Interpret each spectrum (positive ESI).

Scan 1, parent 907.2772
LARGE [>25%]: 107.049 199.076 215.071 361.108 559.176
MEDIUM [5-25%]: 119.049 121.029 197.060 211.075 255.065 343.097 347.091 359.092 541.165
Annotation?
Ion C56H43O12+, likely [M+H]+ of C56H42O12; structure open. Class: 2-arylbenzofuran flavonoids. Confidence 0.96. Elutes at 9.9 min.
Annotated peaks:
- 559.176 = C35H27O7+
- 541.165 = C35H25O6+
- 361.108 = C22H17O5+
- 359.092 = C22H15O5+
- 347.091 = C21H15O5+
- 343.097 = C22H15O4+
- 255.065 = C15H11O4+
- 215.071 = C13H11O3+
- 211.075 = C14H11O2+
- 199.076 = C13H11O2+
- 197.060 = C13H9O2+
- 121.029 = C7H5O2+
- 119.049 = C8H7O+
- 107.049 = C7H7O+
Ranked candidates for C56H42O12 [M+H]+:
- 8% Vitisin C, Oc1ccc(C2Oc3ccc(C=Cc4cc(O)cc5c4C(c4cc(O)cc(O)c4)C(c4ccc(O)cc4)O5)cc3C2c2cc(O)cc3c2C(c2cc(O)cc(O)c2)C(c2ccc(O)cc2)O3)cc1
- 4% Vitisin A, Oc1ccc(C2Oc3cc(O)cc(C=Cc4ccc(O)c(C5c6cc(O)cc7c6C(c6cc(O)cc(O)c6C5c5ccc(O)cc5)C(c5ccc(O)cc5)O7)c4)c3C2c2cc(O)cc(O)c2)cc1
- 3% Oc1ccc(C2=C(Cc3ccc(O)c(C4c5cc(O)cc6c5C(c5cc(O)cc(O)c5C4c4ccc(O)cc4)C(c4ccc(O)cc4)O6)c3)c3cc(O)cc(O)c3C2c2cc(O)cc(O)c2)cc1
- 85% none of these

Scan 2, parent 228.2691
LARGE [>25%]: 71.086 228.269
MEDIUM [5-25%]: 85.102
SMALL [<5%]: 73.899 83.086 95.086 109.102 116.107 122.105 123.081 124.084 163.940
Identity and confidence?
Ion formula C15H34N+; adduct and structure open. Confidence 1.00. Elutes at 10.2 min.
Annotated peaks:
- 228.269 = C15H34N+ (precursor)
- 85.102 = C6H13+
- 83.086 = C6H11+
- 71.086 = C5H11+

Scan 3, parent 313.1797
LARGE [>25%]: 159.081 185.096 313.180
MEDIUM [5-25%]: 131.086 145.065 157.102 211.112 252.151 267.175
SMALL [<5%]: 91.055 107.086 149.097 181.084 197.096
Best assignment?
Ion formula C20H25O3+; adduct and structure open. Confidence 1.00. Elutes at 10.3 min.
Annotated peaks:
- 313.180 = C20H25O3+ (precursor)
- 267.175 = C19H23O+ loss of CH2O2
- 211.112 = C15H15O+
- 197.096 = C14H13O+
- 185.096 = C13H13O+
- 159.081 = C11H11O+
- 157.102 = C12H13+
- 149.097 = C10H13O+
- 145.065 = C10H9O+
- 131.086 = C10H11+

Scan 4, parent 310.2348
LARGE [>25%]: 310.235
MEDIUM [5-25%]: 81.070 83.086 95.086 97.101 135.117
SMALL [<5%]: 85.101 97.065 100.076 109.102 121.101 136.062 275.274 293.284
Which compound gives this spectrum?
Ion C16H33NNaO3+, likely [M+Na]+ of C16H33NO3; structure open. Class: Fatty Acyls. Another ion of the same compound would help confirm this. Confidence 0.92. Elutes at 10.9 min.
Annotated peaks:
- 310.235 = C16H33NNaO3+ (precursor)
- 135.117 = C10H15+
- 121.101 = C9H13+
- 109.102 = C8H13+
- 100.076 = C5H10NO+
- 97.101 = C7H13+
- 97.065 = C6H9O+
- 95.086 = C7H11+
- 85.101 = C6H13+
- 83.086 = C6H11+
- 81.070 = C6H9+

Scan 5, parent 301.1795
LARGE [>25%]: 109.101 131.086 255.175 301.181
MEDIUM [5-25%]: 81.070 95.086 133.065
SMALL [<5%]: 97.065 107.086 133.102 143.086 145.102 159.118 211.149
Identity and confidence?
Ion formula C19H25O3+; adduct and structure open. Confidence 1.00. Elutes at 11.4 min.
Annotated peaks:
- 301.181 = C19H25O3+ (precursor)
- 255.175 = C18H23O+ loss of CH2O2
- 211.149 = C16H19+ loss of C3H6O3
- 159.118 = C12H15+
- 145.102 = C11H13+
- 143.086 = C11H11+
- 133.102 = C10H13+
- 133.065 = C9H9O+
- 131.086 = C10H11+
- 109.101 = C8H13+
- 107.086 = C8H11+
- 97.065 = C6H9O+
- 95.086 = C7H11+
- 81.070 = C6H9+

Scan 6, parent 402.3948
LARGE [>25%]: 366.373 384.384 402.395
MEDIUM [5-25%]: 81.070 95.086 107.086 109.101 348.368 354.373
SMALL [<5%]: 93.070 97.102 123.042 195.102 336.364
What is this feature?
Ion C24H52NO3+, likely [M+H]+ of C24H51NO3; structure open. Confidence 0.98. Elutes at 11.7 min.
Annotated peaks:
- 402.395 = C24H52NO3+ (precursor)
- 384.384 = C24H50NO2+ loss of H2O
- 366.373 = C24H48NO+ loss of 2 H2O
- 354.373 = C23H48NO+ loss of CH4O2
- 336.364 = C23H46N+ loss of CH6O3
- 109.101 = C8H13+
- 107.086 = C8H11+
- 97.102 = C7H13+
- 95.086 = C7H11+
- 93.070 = C7H9+
- 81.070 = C6H9+
Ranked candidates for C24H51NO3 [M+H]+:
- 10% 3-(17-aminoheptadecyl)-3-(2-hydroxyethyl)pentane-1,5-diol, NCCCCCCCCCCCCCCCCCC(CCO)(CCO)CCO
- 4% CCCCCCCCCCCCCCCCCCCCNC(CO)(CO)CO (in silico)
- 86% none of these

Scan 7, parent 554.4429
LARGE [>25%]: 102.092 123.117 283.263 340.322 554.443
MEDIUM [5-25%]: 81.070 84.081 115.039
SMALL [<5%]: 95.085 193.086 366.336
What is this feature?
Ion formula C32H60NO6+; adduct and structure open. Confidence 0.96. Elutes at 11.8 min.
Annotated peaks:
- 554.443 = C32H60NO6+ (precursor)
- 340.322 = C21H42NO2+
- 283.263 = C18H35O2+
- 123.117 = C9H15+
- 115.039 = C5H7O3+
- 102.092 = C5H12NO+
- 95.085 = C7H11+
- 84.081 = C5H10N+
- 81.070 = C6H9+

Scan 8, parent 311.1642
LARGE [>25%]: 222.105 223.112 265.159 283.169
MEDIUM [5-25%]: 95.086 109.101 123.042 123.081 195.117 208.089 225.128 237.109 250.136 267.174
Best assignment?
Ion formula C20H23O3+; adduct and structure open. Confidence 0.97. Elutes at 12.3 min.
Annotated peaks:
- 283.169 = C19H23O2+ loss of CO
- 267.174 = C19H23O+ loss of CO2
- 265.159 = C19H21O+ loss of CH2O2
- 225.128 = C16H17O+ loss of C4H6O2
- 223.112 = C16H15O+ loss of C4H8O2
- 222.105 = C16H14O+•
- 195.117 = C15H15+
- 123.081 = C8H11O+
- 109.101 = C8H13+
- 95.086 = C7H11+

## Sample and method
Species named by the depositors: Solanum lycopersicum
Mass spectrometer: Q Exactive
Sample: material: soil; method: Scherzo column, positive ESI, Q Exactive; extract: methanol-water (1:1)
Title: Tomato Endophyte Positive Mode
Repository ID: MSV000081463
